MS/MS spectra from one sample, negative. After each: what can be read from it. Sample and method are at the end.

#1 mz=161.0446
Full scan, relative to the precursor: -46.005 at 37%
97.0285 / 11 C5H5O2- (CH2O2 + H2O lost), 85.0301 / 3, 71.0138 / 13 C3H3O2- (C3H6O3 lost), 69.0339 / 14 C4H5O- (C2H4O4 lost), 59.0151 / 48 C2H3O2-
57.0340 / 100 C3H5O-, 55.0179 / 4, 43.0206 / 3, 41.0048 / 19
Result: The ion is C6H9O5-. Possibly formed in the source. Retention 41 s. Collision energy 30.

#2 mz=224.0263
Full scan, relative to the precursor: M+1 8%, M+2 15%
224.0225 / 18 precursor, 161.0446 / 27 C6H9O5- (HNOS lost), 152.0023 / 13 C3H6NO4S- (C3H4O2 lost), 149.9937 / 17, 149.9826 / 14
143.0348 / 27 C6H7O4- (H3NO2S lost), 126.0616 / 5, 124.0076 / 77 C2H6NO3S-, 118.0299 / 13, 115.0393 / 11 C5H7O3-
113.0472 / 5, 113.0262 / 11, 106.9798 / 24 C2H3O3S-, 97.9972 / 4, 97.0287 / 32 C5H5O2-
94.9776 / 10, 90.0346 / 17 C6H4N-, 87.0083 / 5 C3H3O3-, 85.0307 / 9 C4H5O2-, 81.0375 / 4
80.9649 / 42 HO3S-, 79.9580 / 100, 75.0052 / 5, 71.0137 / 11 C3H3O2-, 69.0336 / 6 C4H5O-
67.0002 / 3, 65.9986 / 11 C3NO-, 64.9698 / 5 HO2S-, 61.9895 / 3, 59.0141 / 17 C2H3O2-
57.0352 / 15 C3H5O-, 44.9999 / 13, 43.0185 / 6 C2H3O-, 41.9979 / 31 CNO-, 41.0092 / 4
Result: C6H10NO6S-; most likely C6H11NO6S as [M-H]-. No structure assigned. Retention 41 s. Collision energy 30.
Structure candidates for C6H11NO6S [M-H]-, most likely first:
  CCOC(=O)C(=O)NCCS(=O)(=O)O (in silico), p=22%
  none of these, p=78%

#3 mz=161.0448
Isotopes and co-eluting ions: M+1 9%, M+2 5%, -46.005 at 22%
161.0442 / 13 precursor, 133.0405 / 14, 97.0295 / 8 C5H5O2- (CH2O2 + H2O lost), 85.0300 / 4 C4H5O2- (C2H4O3 lost), 71.0144 / 6 C3H3O2- (C3H6O3 lost)
69.0362 / 23, 59.0139 / 57 C2H3O2-, 57.0351 / 100 C3H5O-, 55.0200 / 4 C3H3O-, 52.0180 / 3
44.9991 / 10 CHO2-, 41.0031 / 16 C2HO-
Result: The ion is C6H9O5-. Possibly formed in the source. Retention 43 s. Collision energy 30.

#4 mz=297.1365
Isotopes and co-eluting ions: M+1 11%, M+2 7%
297.1370 / 100 precursor, 96.9596 / 48 HO4S-, 79.9602 / 2, 59.0148 / 1
Result: C12H25O6S-; most likely C12H26O6S as [M-H]-. No structure assigned. Likely class: Organic sulfuric acids and derivatives. Retention 43 s. Collision energy 30.

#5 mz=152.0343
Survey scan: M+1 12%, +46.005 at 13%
122.0394 / 10, 120.0101 / 65, 92.9974 / 80, 92.0126 / 97, 82.0068 / 5
65.9972 / 3, 65.0035 / 100 C4HO- (C3H5NO2 lost), 64.0183 / 9 C4H2N- (C3H4O3 lost), 50.0031 / 13 C3N-, 41.0043 / 6 C2HO-
Result: The ion is C7H6NO3-. Retention 45 s. Collision energy 30.

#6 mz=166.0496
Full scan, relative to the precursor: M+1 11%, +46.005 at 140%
150.0647 / 7, 120.0083 / 100, 95.0209 / 6, 92.9973 / 84, 92.0119 / 90
65.9993 / 4 C3NO-, 65.0034 / 42 C4HO-, 64.0179 / 16 C4H2N-, 57.9785 / 4, 50.0030 / 6 C3N-
45.0357 / 19 C2H5O-, 43.0187 / 23 C2H3O-, 41.0035 / 14 C2HO-
Result: The ion is C8H8NO3-. Retention 45 s. Collision energy 30.

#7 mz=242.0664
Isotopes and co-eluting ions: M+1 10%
139.0385 / 10 C7H7O3-, 138.0549 / 7 C7H8NO2-, 120.0090 / 34, 111.0067 / 10, 92.9978 / 4
92.0137 / 100, 65.0039 / 41 C4HO-, 50.0039 / 4
Result: Best ion formula, uncertain: C10H12NO6-. Retention 45 s. Collision energy 30.

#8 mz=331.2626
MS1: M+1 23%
331.2638 / 100 precursor, 329.2486 / 1, 313.2536 / 3 C22H33O- (H2O lost), 311.2382 / 1, 295.2436 / 1 C22H31- (2 H2O lost)
287.2749 / 4 C21H35- (CO2 lost), 259.2426 / 1 C19H31- (C3H4O2 lost), 233.2262 / 1 C17H29- (C5H6O2 lost), 127.0766 / 1 C7H11O2-, 61.9879 / 4
59.0140 / 7 C2H3O2-
Result: The ion is C22H35O2-. Likely class: Fatty Acyls. Retention 46 s. Collision energy 30.

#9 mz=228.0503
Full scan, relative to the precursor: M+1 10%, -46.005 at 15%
165.0036 / 3, 153.0040 / 7, 146.0239 / 23, 142.0229 / 4, 131.0391 / 4
126.0025 / 21 CH4NO6-, 125.0231 / 40 C6H5O3-, 124.0402 / 22 C6H6NO2-, 122.0225 / 4, 120.0090 / 75
118.0263 / 5, 117.0016 / 4, 111.0106 / 13, 110.0031 / 6, 98.0090 / 7
93.0221 / 11, 92.9971 / 9, 92.0129 / 100, 86.9908 / 6, 83.9900 / 3
78.0368 / 9, 76.0192 / 70, 75.0085 / 6 C2H3O3-, 74.9893 / 7, 72.9742 / 8
66.0091 / 5, 65.9969 / 8 C3NO-, 65.0030 / 32 C4HO-, 64.0199 / 4, 57.0341 / 4
50.0032 / 9 C3N-, 41.0020 / 4
Result: Best ion formula, uncertain: C9H10NO6-. This ion alone may not settle the call. Retention 46 s. Collision energy 30.

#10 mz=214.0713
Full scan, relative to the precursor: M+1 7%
136.0039 / 3, 99.0089 / 14 C4H3O3-, 87.0096 / 3, 65.9970 / 3, 41.9986 / 100 CNO-
Result: Formula only (level 4): ion C9H12NO5-; adduct uncertain. Retention 47 s. Collision energy 30.

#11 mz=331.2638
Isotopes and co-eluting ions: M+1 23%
331.2630 / 100 precursor, 329.2456 / 1, 313.2522 / 1 C22H33O- (H2O lost), 287.2735 / 3 C21H35- (CO2 lost), 259.2434 / 1 C19H31- (C3H4O2 lost)
233.2233 / 1, 191.1048 / 1, 61.9889 / 6, 59.0139 / 7 C2H3O2-
Result: The ion is C22H35O2-. Likely class: Fatty Acyls. Retention 48 s. Collision energy 30.

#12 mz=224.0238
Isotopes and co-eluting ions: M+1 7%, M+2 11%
224.0221 / 15 precursor, 161.0450 / 5 C6H9O5- (HNOS lost), 152.0018 / 14 C3H6NO4S- (C3H4O2 lost), 149.9879 / 49, 124.0076 / 59 C2H6NO3S-
113.0232 / 4, 106.9794 / 29 C2H3O3S-, 97.0274 / 4, 94.9804 / 7 CH3O3S-, 80.9652 / 36 HO3S-
79.9567 / 100, 41.9985 / 43 CNO-
Result: The ion is C6H10NO6S-. Likely class: Carboxylic acids and derivatives. Retention 49 s. Collision energy 30.

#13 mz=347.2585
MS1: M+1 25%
347.2581 / 81 precursor, 329.2464 / 62 C22H33O2- (H2O lost), 285.2569 / 19 C21H33- (CH2O3 lost), 251.2015 / 5 C16H27O2- (C6H8O lost), 231.2133 / 4
209.1078 / 7, 197.1145 / 10, 194.1014 / 4, 183.1038 / 100 C10H15O3-, 166.0478 / 6
165.0890 / 5, 163.1491 / 92 C12H19-, 155.1049 / 27, 143.0287 / 6, 139.1070 / 4
139.0370 / 4, 80.9167 / 11, 78.9209 / 4, 59.0125 / 7 C2H3O2-, 57.0343 / 3
Result: The ion is C22H35O3-. Retention 54 s. Collision energy 30.

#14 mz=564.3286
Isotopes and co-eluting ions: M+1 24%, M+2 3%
564.3318 / 100 precursor, 449.3098 / 1, 421.2715 / 8 C21H42O6P-, 403.2617 / 3 C21H40O5P-, 152.9951 / 1 C3H6O5P-
78.9581 / 1 O3P-
Result: C27H51NO9P-; most likely C27H52NO9P as [M-H]-. No structure assigned. Retention 57 s. Collision energy 30.

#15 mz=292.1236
292.1207 / 100 precursor, 185.1342 / 5, 174.0235 / 5 C6H8NO3S-, 130.0551 / 3, 124.0078 / 15 C2H6NO3S-
106.9835 / 6, 79.9590 / 2
Result: C12H22NO5S-; most likely C12H23NO5S as [M-H]-. No structure assigned. Retention 59 s. Collision energy 30.

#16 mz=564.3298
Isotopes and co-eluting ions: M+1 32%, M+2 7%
564.3299 / 100 precursor, 449.2923 / 1 C26H41O6-, 421.2726 / 9 C21H42O6P-, 403.2514 / 3 C24H35O5-, 267.2656 / 1
152.9976 / 1, 78.9573 / 1
Result: C27H51NO9P-; most likely C27H52NO9P as [M-H]-. No structure assigned. Retention 60 s. Collision energy 30.

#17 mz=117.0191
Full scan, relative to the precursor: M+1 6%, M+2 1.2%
99.9270 / 51, 45.0363 / 33, 43.0204 / 100 C2H3O- (C2H2O3 lost), 41.0047 / 20 C2HO- (C2H4O3 lost)
Result: C4H5O4-; most likely C4H6O4 as [M-H]-. No structure assigned. Retention 62 s. Collision energy 30.
Structure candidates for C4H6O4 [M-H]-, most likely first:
  2-ethoxy-2-oxoacetic acid, CCOC(=O)C(=O)O, p=36%
  none of these, p=64%

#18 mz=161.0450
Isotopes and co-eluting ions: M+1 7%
161.0463 / 15 precursor, 97.0301 / 16 C5H5O2- (CH2O2 + H2O lost), 78.9205 / 6, 71.0142 / 6 C3H3O2- (C3H6O3 lost), 69.0353 / 8 C4H5O- (C2H4O4 lost)
59.0138 / 9 C2H3O2-, 57.0358 / 100 C3H5O-, 43.0201 / 4 C2H3O-, 41.0036 / 10 C2HO-
Result: The ion is C6H9O5-. Retention 62 s. Collision energy 30.

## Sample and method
Instrument: ABI Sciex 6600 TripleTOF
Run type: pooled QC
Method: HILIC, negative mode
This injection: sample source: holobiont; material: Holobiont; chromatography: HILIC; ACQUITY UPLC BEH Amide (100 x 2.1mm,1.7um)
Study: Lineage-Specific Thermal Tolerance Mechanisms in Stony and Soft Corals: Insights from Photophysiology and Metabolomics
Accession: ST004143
